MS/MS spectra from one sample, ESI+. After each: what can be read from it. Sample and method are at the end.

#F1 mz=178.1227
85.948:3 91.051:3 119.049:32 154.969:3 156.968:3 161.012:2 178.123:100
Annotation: Composition C11H16NO+; not identified further. Retention 1.9 min.
Assigned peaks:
  119.049 C8H7O+ (C3H9N lost)
  178.123 C11H16NO+ (precursor)

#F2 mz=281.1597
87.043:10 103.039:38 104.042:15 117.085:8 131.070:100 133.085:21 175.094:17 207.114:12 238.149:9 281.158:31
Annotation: C12H25O7+; most likely C12H24O7 as [M+H]+. No structure assigned. Retention 2.8 min.
Possible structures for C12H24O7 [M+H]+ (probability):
  20% CCOC(=O)COCCOCCOCCOCCO
  5% O=CCOCCOCCOCCOCCOCCO
  5% OCCOCCOC=COCCOCCOCCO
  4% OCCOC=COCCOCCOCCOCCO
  66% not listed
Assigned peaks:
  87.043 C4H7O2+
  103.039 C4H7O3+
  131.070 C6H11O3+
  133.085 C6H13O3+
  281.158 C12H25O7+ (precursor)

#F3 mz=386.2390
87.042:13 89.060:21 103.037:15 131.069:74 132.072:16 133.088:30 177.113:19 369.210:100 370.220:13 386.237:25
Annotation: Composition C16H36NO9+; not identified further. Likely class: Carboxylic acids and derivatives. Retention 3.1 min.
Assigned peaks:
  89.060 C4H9O2+
  131.069 C6H11O3+
  177.113 C8H17O4+
  369.210 C16H33O9+ (NH3 lost)
  386.237 C16H36NO9+ (precursor)

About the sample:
Sample origin: Homo sapiens
Mass spectrometer: maXis impact HD
Extract: 90% ethanol-water
Material: stool (fecal swab)
Method: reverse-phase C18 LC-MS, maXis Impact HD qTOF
Data set: American Gut Phase 1 - Metabolomics
